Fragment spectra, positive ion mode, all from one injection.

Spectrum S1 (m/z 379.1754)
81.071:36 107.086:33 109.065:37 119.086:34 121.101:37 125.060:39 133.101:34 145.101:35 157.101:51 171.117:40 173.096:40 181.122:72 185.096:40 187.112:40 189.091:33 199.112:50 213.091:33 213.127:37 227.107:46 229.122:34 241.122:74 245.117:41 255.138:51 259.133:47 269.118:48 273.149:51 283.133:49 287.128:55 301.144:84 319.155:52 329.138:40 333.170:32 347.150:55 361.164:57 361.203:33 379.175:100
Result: Ion formula C20H27O7+; adduct and structure open. RT 7.8 min.
Peaks: 81.071 = C6H9+ | 107.086 = C8H11+ | 109.065 = C7H9O+ | 119.086 = C9H11+ | 121.101 = C9H13+ | 125.060 = C7H9O2+ | 133.101 = C10H13+ | 145.101 = C11H13+ | 157.101 = C12H13+ | 171.117 = C13H15+ | 173.096 = C12H13O+ | 181.122 = C11H17O2+ loss of C9H10O5 | 185.096 = C13H13O+ loss of C7H14O6 | 187.112 = C13H15O+ loss of C7H12O6 | 189.091 = C12H13O2+ loss of C8H14O5 | 199.112 = C14H15O+ loss of C6H12O6 | 213.091 = C14H13O2+ loss of C6H14O5 | 213.127 = C15H17O+ loss of C5H10O6 | 227.107 = C15H15O2+ loss of C5H12O5 | 229.122 = C15H17O2+ loss of C5H10O5 | 241.122 = C16H17O2+ loss of C4H10O5 | 255.138 = C17H19O2+ loss of C3H8O5 | 259.133 = C16H19O3+ loss of C4H8O4 | 269.118 = C17H17O3+ loss of C3H10O4 | 273.149 = C17H21O3+ loss of C3H6O4 | 283.133 = C18H19O3+ loss of C2H8O4 | 287.128 = C17H19O4+ loss of C3H8O3 | 301.144 = C18H21O4+ loss of C2H6O3 | 319.155 = C18H23O5+ loss of C2H4O2 | 329.138 = C19H21O5+ loss of CH6O2 | 333.170 = C19H25O5+ loss of CH2O2 | 347.150 = C19H23O6+ loss of CH4O | 361.164 = C20H25O6+ loss of H2O | 379.175 = C20H27O7+ precursor

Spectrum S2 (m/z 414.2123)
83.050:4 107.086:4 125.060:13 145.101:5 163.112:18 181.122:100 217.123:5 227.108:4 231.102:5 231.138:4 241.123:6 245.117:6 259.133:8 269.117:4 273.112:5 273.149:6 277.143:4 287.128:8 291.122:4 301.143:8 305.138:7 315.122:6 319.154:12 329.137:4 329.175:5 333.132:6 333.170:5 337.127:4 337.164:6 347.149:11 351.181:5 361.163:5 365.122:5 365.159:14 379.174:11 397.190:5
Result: Likely formula C20H28O8 ([M+NH4]+, ion C20H32NO8+). RT 7.8 min.
Peaks: 83.050 = C5H7O+ | 107.086 = C8H11+ | 125.060 = C7H9O2+ | 145.101 = C11H13+ | 163.112 = C11H15O+ | 181.122 = C11H17O2+ | 217.123 = C14H17O2+ loss of C6H15NO6 | 227.108 = C15H15O2+ loss of C5H17NO6 | 231.138 = C15H19O2+ loss of C5H13NO6 | 269.117 = C17H17O3+ loss of C3H15NO5 | 273.149 = C17H21O3+ loss of C3H11NO5 | 287.128 = C17H19O4+ loss of C3H13NO4 | 301.143 = C18H21O4+ loss of C2H11NO4 | 319.154 = C18H23O5+ loss of C2H9NO3 | 333.170 = C19H25O5+ loss of CH7NO3 | 337.164 = C18H25O6+ loss of C2H7NO2 | 347.149 = C19H23O6+ loss of CH9NO2 | 351.181 = C19H27O6+ loss of CH5NO2 | 365.159 = C19H25O7+ loss of CH7NO

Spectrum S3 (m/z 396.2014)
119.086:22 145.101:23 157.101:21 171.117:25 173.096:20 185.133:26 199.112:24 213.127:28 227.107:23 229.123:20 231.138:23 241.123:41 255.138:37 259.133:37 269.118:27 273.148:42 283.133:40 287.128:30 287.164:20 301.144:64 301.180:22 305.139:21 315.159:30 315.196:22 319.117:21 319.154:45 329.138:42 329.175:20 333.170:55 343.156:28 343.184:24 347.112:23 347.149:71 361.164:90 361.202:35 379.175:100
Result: Likely formula C20H26O7 ([M+NH4]+, ion C20H30NO7+). RT 7.8 min.
Peaks: 119.086 = C9H11+ | 145.101 = C11H13+ | 157.101 = C12H13+ | 171.117 = C13H15+ | 173.096 = C12H13O+ | 185.133 = C14H17+ | 199.112 = C14H15O+ loss of C6H15NO6 | 213.127 = C15H17O+ loss of C5H13NO6 | 229.123 = C15H17O2+ loss of C5H13NO5 | 231.138 = C15H19O2+ loss of C5H11NO5 | 255.138 = C17H19O2+ loss of C3H11NO5 | 259.133 = C16H19O3+ loss of C4H11NO4 | 269.118 = C17H17O3+ loss of C3H13NO4 | 273.148 = C17H21O3+ loss of C3H9NO4 | 283.133 = C18H19O3+ loss of C2H11NO4 | 287.128 = C17H19O4+ loss of C3H11NO3 | 301.144 = C18H21O4+ loss of C2H9NO3 | 301.180 = C19H25O3+ loss of CH5NO4 | 305.139 = C17H21O5+ loss of C3H9NO2 | 315.159 = C19H23O4+ loss of CH7NO3 | 319.117 = C17H19O6+ loss of C3H11NO | 319.154 = C18H23O5+ loss of C2H7NO2 | 329.138 = C19H21O5+ loss of CH9NO2 | 333.170 = C19H25O5+ loss of CH5NO2 | 347.149 = C19H23O6+ loss of CH7NO | 361.164 = C20H25O6+ loss of H2O + NH3 | 379.175 = C20H27O7+ loss of NH3

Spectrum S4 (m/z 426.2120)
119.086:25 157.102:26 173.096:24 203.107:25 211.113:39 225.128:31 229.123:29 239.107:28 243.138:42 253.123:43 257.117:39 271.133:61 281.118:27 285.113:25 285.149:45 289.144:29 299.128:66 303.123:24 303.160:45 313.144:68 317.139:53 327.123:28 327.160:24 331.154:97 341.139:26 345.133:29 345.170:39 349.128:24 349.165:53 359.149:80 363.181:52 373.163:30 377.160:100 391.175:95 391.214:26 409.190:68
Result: Likely formula C21H28O8 ([M+NH4]+, ion C21H32NO8+). RT 7.8 min.
Peaks: 119.086 = C9H11+ | 157.102 = C12H13+ | 173.096 = C12H13O+ | 203.107 = C13H15O2+ | 211.113 = C15H15O+ | 225.128 = C16H17O+ | 229.123 = C15H17O2+ loss of C6H15NO6 | 243.138 = C16H19O2+ loss of C5H13NO6 | 281.118 = C18H17O3+ loss of C3H15NO5 | 285.149 = C18H21O3+ loss of C3H11NO5 | 289.144 = C17H21O4+ loss of C4H11NO4 | 299.128 = C18H19O4+ loss of C3H13NO4 | 303.160 = C18H23O4+ loss of C3H9NO4 | 313.144 = C19H21O4+ loss of C2H11NO4 | 317.139 = C18H21O5+ loss of C3H11NO3 | 327.123 = C19H19O5+ loss of C2H13NO3 | 327.160 = C20H23O4+ loss of CH9NO4 | 331.154 = C19H23O5+ loss of C2H9NO3 | 341.139 = C20H21O5+ loss of CH11NO3 | 345.133 = C19H21O6+ loss of C2H11NO2 | 345.170 = C20H25O5+ loss of CH7NO3 | 349.128 = C18H21O7+ loss of C3H11NO | 349.165 = C19H25O6+ loss of C2H7NO2 | 359.149 = C20H23O6+ loss of CH9NO2 | 363.181 = C20H27O6+ loss of CH5NO2 | 377.160 = C20H25O7+ loss of CH7NO | 391.175 = C21H27O7+ loss of H2O + NH3

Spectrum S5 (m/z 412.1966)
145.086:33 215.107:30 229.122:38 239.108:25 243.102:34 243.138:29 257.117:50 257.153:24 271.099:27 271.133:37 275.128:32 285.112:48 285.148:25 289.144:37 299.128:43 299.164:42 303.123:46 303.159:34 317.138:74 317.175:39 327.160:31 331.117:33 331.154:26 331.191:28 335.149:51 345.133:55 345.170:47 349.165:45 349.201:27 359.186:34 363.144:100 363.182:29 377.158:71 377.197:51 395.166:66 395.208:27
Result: Likely formula C20H26O8 ([M+NH4]+, ion C20H30NO8+). RT 7.8 min.
Peaks: 145.086 = C7H13O3+ | 215.107 = C14H15O2+ loss of C6H15NO6 | 229.122 = C15H17O2+ loss of C5H13NO6 | 243.138 = C16H19O2+ loss of C4H11NO6 | 271.133 = C17H19O3+ loss of C3H11NO5 | 275.128 = C16H19O4+ loss of C4H11NO4 | 285.112 = C17H17O4+ loss of C3H13NO4 | 285.148 = C18H21O3+ loss of C2H9NO5 | 289.144 = C17H21O4+ loss of C3H9NO4 | 299.128 = C18H19O4+ loss of C2H11NO4 | 299.164 = C19H23O3+ loss of CH7NO5 | 303.123 = C17H19O5+ loss of C3H11NO3 | 303.159 = C18H23O4+ loss of C2H7NO4 | 317.138 = C18H21O5+ loss of C2H9NO3 | 317.175 = C19H25O4+ loss of CH5NO4 | 331.154 = C19H23O5+ loss of CH7NO3 | 335.149 = C18H23O6+ loss of C2H7NO2 | 345.133 = C19H21O6+ loss of CH9NO2 | 349.165 = C19H25O6+ loss of CH5NO2 | 363.144 = C19H23O7+ loss of CH7NO

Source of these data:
Source given for the study: environmental samples
Instrument: Q Exactive
Preparation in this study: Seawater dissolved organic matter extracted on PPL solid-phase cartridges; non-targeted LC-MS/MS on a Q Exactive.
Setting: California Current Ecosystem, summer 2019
Extract: PPL solid-phase extraction
Material: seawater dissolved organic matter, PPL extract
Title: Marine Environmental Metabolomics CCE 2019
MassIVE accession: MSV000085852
